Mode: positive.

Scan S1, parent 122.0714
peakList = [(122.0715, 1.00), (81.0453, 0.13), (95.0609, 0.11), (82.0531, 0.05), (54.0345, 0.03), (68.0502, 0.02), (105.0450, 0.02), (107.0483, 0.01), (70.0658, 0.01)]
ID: Ion formula C6H8N3+; adduct and structure open. Confidence 1.00. RT = 1217 s.
Fragment ions: m/z 122.0715 precursor; m/z 105.0450 C6H5N2+; m/z 95.0609 C5H7N2+; m/z 81.0453 C4H5N2+; m/z 68.0502 C4H6N+; m/z 54.0345 C3H4N+

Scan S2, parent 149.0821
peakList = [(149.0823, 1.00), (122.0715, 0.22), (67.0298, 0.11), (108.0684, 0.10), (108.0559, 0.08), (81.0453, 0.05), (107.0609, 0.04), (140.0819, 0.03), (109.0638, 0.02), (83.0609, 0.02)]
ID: Ion formula C7H9N4+; adduct and structure open. Confidence 1.00. RT = 1219 s.
Fragment ions: m/z 149.0823 precursor; m/z 122.0715 C6H8N3+; m/z 108.0684 C6H8N2+•; m/z 108.0559 C5H6N3+; m/z 107.0609 C6H7N2+; m/z 83.0609 C4H7N2+; m/z 81.0453 C4H5N2+; m/z 67.0298 C3H3N2+

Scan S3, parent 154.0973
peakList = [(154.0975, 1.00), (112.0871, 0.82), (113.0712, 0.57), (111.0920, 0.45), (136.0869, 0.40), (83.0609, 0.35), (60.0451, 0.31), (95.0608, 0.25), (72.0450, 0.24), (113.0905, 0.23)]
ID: Ion formula C7H12N3O+; adduct and structure open. Confidence 0.99. RT = 1223 s.
Fragment ions: m/z 154.0975 precursor; m/z 136.0869 C7H10N3+; m/z 113.0712 C5H9N2O+; m/z 112.0871 C5H10N3+; m/z 111.0920 C6H11N2+; m/z 95.0608 C5H7N2+; m/z 83.0609 C4H7N2+; m/z 72.0450 C3H6NO+; m/z 60.0451 C2H6NO+

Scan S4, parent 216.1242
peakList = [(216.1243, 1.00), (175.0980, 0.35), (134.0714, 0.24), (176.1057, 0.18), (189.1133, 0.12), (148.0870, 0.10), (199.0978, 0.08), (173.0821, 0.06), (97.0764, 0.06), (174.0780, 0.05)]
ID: Ion formula C11H14N5+; adduct and structure open. Confidence 1.00. RT = 1238 s.
Fragment ions: m/z 216.1243 precursor; m/z 199.0978 C11H11N4+; m/z 189.1133 C10H13N4+; m/z 176.1057 C9H12N4+•; m/z 175.0980 C9H11N4+; m/z 174.0780 C8H8N5+; m/z 173.0821 C9H9N4+; m/z 148.0870 C8H10N3+; m/z 134.0714 C7H8N3+; m/z 97.0764 C5H9N2+

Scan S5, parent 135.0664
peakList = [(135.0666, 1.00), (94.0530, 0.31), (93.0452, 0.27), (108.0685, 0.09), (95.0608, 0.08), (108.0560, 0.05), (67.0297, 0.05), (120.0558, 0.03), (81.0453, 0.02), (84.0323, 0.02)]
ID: Ion formula C6H7N4+; adduct and structure open. Confidence 1.00. RT = 1256 s.
Fragment ions: m/z 135.0666 precursor; m/z 108.0560 C5H6N3+; m/z 95.0608 C5H7N2+; m/z 94.0530 C5H6N2+•; m/z 93.0452 C5H5N2+; m/z 81.0453 C4H5N2+; m/z 67.0297 C3H3N2+

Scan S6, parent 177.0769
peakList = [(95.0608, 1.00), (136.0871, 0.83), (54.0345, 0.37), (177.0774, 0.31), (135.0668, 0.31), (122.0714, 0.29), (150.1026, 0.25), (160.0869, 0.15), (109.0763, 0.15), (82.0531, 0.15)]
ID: Ion formula C8H9N4O+; adduct and structure open. Confidence 0.93. RT = 1285 s.
Fragment ions: m/z 177.0774 precursor; m/z 135.0668 C6H7N4+; m/z 122.0714 C6H8N3+; m/z 109.0763 C6H9N2+; m/z 95.0608 C5H7N2+; m/z 54.0345 C3H4N+

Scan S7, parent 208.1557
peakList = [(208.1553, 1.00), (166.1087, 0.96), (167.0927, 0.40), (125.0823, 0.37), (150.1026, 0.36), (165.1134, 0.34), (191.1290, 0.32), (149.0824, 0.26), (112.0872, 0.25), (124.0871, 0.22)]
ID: Ion formula C10H18N5+; adduct and structure open. Confidence 0.92. RT = 1286 s.
Fragment ions: m/z 208.1553 precursor; m/z 191.1290 C10H15N4+; m/z 166.1087 C7H12N5+; m/z 165.1134 C8H13N4+; m/z 150.1026 C8H12N3+; m/z 149.0824 C7H9N4+; m/z 125.0823 C5H9N4+; m/z 124.0871 C6H10N3+; m/z 112.0872 C5H10N3+

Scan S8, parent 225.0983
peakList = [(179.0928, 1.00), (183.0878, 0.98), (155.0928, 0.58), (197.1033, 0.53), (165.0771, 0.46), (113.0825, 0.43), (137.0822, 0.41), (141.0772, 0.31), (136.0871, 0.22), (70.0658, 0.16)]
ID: C9H13N4O3+; most likely C9H12N4O3 as [M+H]+. No structure assigned. Confidence 0.75. RT = 1291 s.
Fragment ions: m/z 197.1033 C8H13N4O2+; m/z 183.0878 C7H11N4O2+; m/z 179.0928 C8H11N4O+; m/z 165.0771 C7H9N4O+; m/z 155.0928 C6H11N4O+; m/z 141.0772 C5H9N4O+; m/z 137.0822 C6H9N4+; m/z 136.0871 C7H10N3+; m/z 113.0825 C4H9N4+; m/z 70.0658 C4H8N+

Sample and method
Instrument: Q Exactive
Run type: blank
Method: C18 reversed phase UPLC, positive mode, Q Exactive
Project: Massive Cotton pos gutcontent faeces
